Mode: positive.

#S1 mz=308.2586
81.070 3 "C6H9+"
84.081 5 "C5H10N+"
86.060 6 "C4H8NO+"
87.044 16 "C4H7O2+"
98.060 15 "C5H8NO+"
101.060 4 "C5H9O2+"
102.055 7 "C4H8NO2+"
104.071 56 "C4H10NO2+"
109.101 3 "C8H13+ loss of C11H21NO2"
116.071 38 "C5H10NO2+ loss of C14H24"
135.081 3 "C9H11O+ loss of C10H23NO"
152.107 6 "C9H14NO+ loss of C10H20O"
166.159 5 "C11H20N+ loss of C8H14O2"
170.118 39 "C9H16NO2+ loss of C10H18"
172.133 39 "C9H18NO2+ loss of C10H16"
184.134 20 "C10H18NO2+ loss of C9H16"
185.133 3
197.096 3
227.143 3
238.180 33 "C14H24NO2+ loss of C5H10"
240.196 77 "C14H26NO2+ loss of C5H8"
244.143 3
245.117 4
245.154 4
248.129 4
255.137 5
262.150 3
272.170 3
273.113 5
273.149 9
276.123 4
290.143 5
290.179 7
291.124 7
291.160 11
308.259 100 "precursor"
Interpretation: Ion formula probably C19H34NO2+. It comes off at 6.8 min.

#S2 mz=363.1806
81.070 78 "C6H9+"
107.086 24 "C8H11+"
109.101 18 "C8H13+"
119.086 24 "C9H11+"
123.080 18 "C8H11O+"
133.101 23 "C10H13+"
145.101 26 "C11H13+"
147.117 18 "C11H15+"
157.102 26 "C12H13+"
159.117 21 "C12H15+"
161.097 19 "C11H13O+"
169.101 19 "C13H13+ loss of C7H14O6"
171.117 28 "C13H15+ loss of C7H12O6"
173.096 20 "C12H13O+ loss of C8H14O5"
187.112 20 "C13H15O+ loss of C7H12O5"
197.133 22 "C15H17+ loss of C5H10O6"
199.112 21 "C14H15O+ loss of C6H12O5"
211.112 19 "C15H15O+ loss of C5H12O5"
225.128 22 "C16H17O+ loss of C4H10O5"
229.122 19 "C15H17O2+ loss of C5H10O4"
239.144 22 "C17H19O+ loss of C3H8O5"
243.138 21 "C16H19O2+ loss of C4H8O4"
253.159 21 "C18H21O+ loss of C2H6O5"
257.154 27 "C17H21O2+ loss of C3H6O4"
271.134 18 "C17H19O3+ loss of C3H8O3"
271.169 24 "C18H23O2+ loss of C2H4O4"
281.154 32 "C19H21O2+ loss of CH6O4"
285.149 27 "C18H21O3+ loss of C2H6O3"
299.165 58 "C19H23O3+ loss of CH2O2 + H2O"
303.160 23 "C18H23O4+ loss of C2H4O2"
317.175 38 "C19H25O4+ loss of CH2O2"
327.160 53 "C20H23O4+ loss of 2 H2O"
345.132 19
345.170 83 "C20H25O5+ loss of H2O"
346.203 28
363.181 100 "precursor"
Interpretation: Composition C20H27O6+; not identified further. It comes off at 6.7 min.

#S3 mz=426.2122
107.086 18 "C8H11+"
109.065 14 "C7H9O+"
119.086 14 "C9H11+"
121.101 15 "C9H13+"
123.081 15 "C8H11O+"
127.075 37 "C7H11O2+"
133.101 14 "C10H13+"
149.096 14 "C10H13O+"
177.091 14 "C11H13O2+"
189.091 14 "C12H13O2+"
243.138 16 "C16H19O2+ loss of C5H13NO6"
257.154 16 "C17H21O2+ loss of C4H11NO6"
271.133 14
271.168 15
281.154 15 "C19H21O2+ loss of C2H11NO6"
285.149 19 "C18H21O3+ loss of C3H11NO5"
299.164 32 "C19H23O3+ loss of C2H9NO5"
313.143 18 "C19H21O4+ loss of C2H11NO4"
317.175 21 "C19H25O4+ loss of C2H7NO4"
327.159 39 "C20H23O4+ loss of CH9NO4"
327.197 16
331.154 24 "C19H23O5+ loss of C2H9NO3"
345.133 16 "C19H21O6+ loss of C2H11NO2"
345.170 62 "C20H25O5+ loss of CH7NO3"
349.165 19 "C19H25O6+ loss of C2H7NO2"
355.154 22 "C21H23O5+ loss of H9NO3"
355.192 15
359.150 14 "C20H23O6+ loss of CH9NO2"
363.143 14
363.181 50 "C20H27O6+ loss of CH5NO2"
373.164 58 "C21H25O6+ loss of 2 H2O + NH3"
373.203 26
391.137 16
391.175 100 "C21H27O7+ loss of H2O + NH3"
391.214 16
409.189 57
Interpretation: Likely formula C21H28O8 ([M+NH4]+, ion C21H32NO8+). It comes off at 6.7 min.

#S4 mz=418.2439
83.049 5 "C5H7O+"
101.060 19 "C5H9O2+"
111.044 47 "C6H7O2+"
116.071 3
129.055 52 "C6H9O3+"
135.080 3
147.065 27 "C6H11O4+"
183.102 26 "C10H15O3+"
201.112 100 "C10H17O4+"
209.117 2
255.159 5 "C14H23O4+ loss of C6H13NO4"
311.149 3
329.160 11 "C16H25O7+ loss of C4H11NO"
401.218 27 "C20H33O8+ loss of NH3"
Interpretation: Composition C20H36NO8+; not identified further. It comes off at 6.7 min.

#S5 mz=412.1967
107.086 16 "C8H11+"
109.065 13 "C7H9O+"
119.086 13 "C9H11+"
161.096 15 "C11H13O+"
171.117 15 "C13H15+"
185.133 15 "C14H17+"
215.107 15 "C14H15O2+ loss of C6H15NO6"
229.123 17 "C15H17O2+ loss of C5H13NO6"
243.138 22 "C16H19O2+ loss of C4H11NO6"
257.154 16 "C17H21O2+ loss of C3H9NO6"
267.138 13 "C18H19O2+ loss of C2H11NO6"
271.133 19 "C17H19O3+ loss of C3H11NO5"
285.149 24 "C18H21O3+ loss of C2H9NO5"
285.185 14 "C19H25O2+ loss of CH5NO6"
287.165 14 "C18H23O3+ loss of C2H7NO5"
289.144 15 "C17H21O4+ loss of C3H9NO4"
299.128 17 "C18H19O4+ loss of C2H11NO4"
299.164 13 "C19H23O3+ loss of CH7NO5"
303.160 25 "C18H23O4+ loss of C2H7NO4"
313.143 30 "C19H21O4+ loss of CH9NO4"
313.180 26
317.139 24 "C18H21O5+ loss of C2H9NO3"
317.175 15 "C19H25O4+ loss of CH5NO4"
331.154 55 "C19H23O5+ loss of CH7NO3"
331.191 30
335.149 29 "C18H23O6+ loss of C2H7NO2"
341.138 16 "C20H21O5+ loss of H9NO3"
341.175 20
349.165 50 "C19H25O6+ loss of CH5NO2"
359.148 47 "C20H23O6+ loss of 2 H2O + NH3"
359.186 43
363.144 19 "C19H23O7+ loss of CH7NO"
377.159 100 "C20H25O7+ loss of H2O + NH3"
377.198 44
395.170 57 "C20H27O8+ loss of NH3"
395.209 17
Interpretation: Likely formula C20H26O8 ([M+NH4]+, ion C20H30NO8+). It comes off at 6.7 min.

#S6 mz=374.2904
81.070 4
83.086 3
85.029 100 "C4H5O2+"
95.086 6 "C7H11+"
97.101 5 "C7H13+"
107.086 5 "C8H11+"
109.065 3
109.101 5 "C8H13+"
119.086 3
121.101 5 "C9H13+"
135.117 6 "C10H15+"
138.055 5 "C7H8NO2+"
144.102 3
171.118 3
177.128 4
177.164 10 "C13H21+ loss of C7H19NO5"
189.128 4
195.101 4
195.175 10 "C13H23O+ loss of C7H17NO4"
205.123 4
208.170 8
217.123 4
223.133 13
226.180 15 "C13H24NO2+ loss of C7H16O3"
235.133 6
247.170 6
253.144 8
263.164 5
265.184 6
275.169 6
293.180 9
297.206 18 "C17H29O4+ loss of C3H11NO"
311.186 20
321.175 6
339.149 3
339.186 6
Interpretation: Level 3: CAR 13:0;O | C20H39NO5 | [M+H]+. The places of the oxygens and of any double bond are not determined. It comes off at 6.8 min.

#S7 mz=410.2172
107.086 18 "C8H11+"
133.101 17 "C10H13+"
145.102 14 "C11H13+"
157.101 17 "C12H13+"
161.096 17 "C11H13O+"
171.117 15 "C13H15+"
179.107 14 "C11H15O2+"
185.132 14 "C14H17+"
197.133 15 "C15H17+"
255.138 19
269.121 15
269.154 22 "C18H21O2+ loss of C3H11NO5"
283.134 24 "C18H19O3+ loss of C3H13NO4"
283.170 30 "C19H23O2+ loss of C2H9NO5"
287.164 16 "C18H23O3+ loss of C3H9NO4"
297.149 15 "C19H21O3+ loss of C2H11NO4"
301.144 22 "C18H21O4+ loss of C3H11NO3"
301.180 16 "C19H25O3+ loss of C2H7NO4"
311.128 23 "C19H19O4+ loss of C2H13NO3"
311.165 39 "C20H23O3+ loss of CH9NO4"
315.160 27 "C19H23O4+ loss of C2H9NO3"
329.138 38 "C19H21O5+ loss of C2H11NO2"
329.175 61 "C20H25O4+ loss of CH7NO3"
333.133 15 "C18H21O6+ loss of C3H11NO"
333.171 18 "C19H25O5+ loss of C2H7NO2"
339.159 22 "C21H23O4+ loss of H9NO3"
347.149 46 "C19H23O6+ loss of C2H9NO"
347.187 44 "C20H27O5+ loss of CH5NO2"
357.133 28
357.170 68 "C21H25O5+ loss of 2 H2O + NH3"
357.208 19
375.143 69
375.181 100 "C21H27O6+ loss of H2O + NH3"
393.153 62
393.192 71 "C21H29O7+ loss of NH3"
410.222 18 "precursor"
Interpretation: Likely formula C21H28O7 ([M+NH4]+, ion C21H32NO7+). It comes off at 6.7 min.

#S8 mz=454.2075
81.070 21 "C6H9+"
93.070 24 "C7H9+"
95.049 21 "C6H7O+"
95.086 20 "C7H11+"
99.044 20 "C5H7O2+"
107.086 29 "C8H11+"
109.065 20 "C7H9O+"
119.086 24 "C9H11+"
123.081 25 "C8H11O+"
133.102 26 "C10H13+"
135.081 25 "C9H11O+"
145.101 22 "C11H13+"
149.096 20 "C10H13O+"
171.117 22 "C13H15+"
173.096 22 "C12H13O+"
177.091 20 "C11H13O2+"
285.149 21 "C18H21O3+ loss of C4H11NO6"
313.143 21 "C19H21O4+ loss of C3H11NO5"
327.159 31 "C20H23O4+ loss of C2H9NO5"
327.197 22 "C21H27O3+ loss of CH5NO6"
337.180 23
345.170 27 "C20H25O5+ loss of C2H7NO4"
355.154 38 "C21H23O5+ loss of CH9NO4"
355.191 46
359.148 26
359.187 21 "C21H27O5+ loss of CH5NO4"
373.164 72 "C21H25O6+ loss of CH7NO3"
373.202 53
377.159 20 "C20H25O7+ loss of C2H7NO2"
383.188 35
391.174 54
401.158 47
401.197 71
419.169 100 "C22H27O8+ loss of H2O + NH3"
419.211 57
437.176 61
Interpretation: Likely formula C22H28O9 ([M+NH4]+, ion C22H32NO9+). It comes off at 6.6 min.

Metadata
Source given for the study: environmental samples
MS platform: Q Exactive
Study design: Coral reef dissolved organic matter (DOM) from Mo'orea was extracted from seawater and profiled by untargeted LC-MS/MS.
Method: Q Exactive LC-MS/MS, PPL extract
Setting: coral reef, Mo'orea
Material: seawater DOM (PPL extract)
Dataset: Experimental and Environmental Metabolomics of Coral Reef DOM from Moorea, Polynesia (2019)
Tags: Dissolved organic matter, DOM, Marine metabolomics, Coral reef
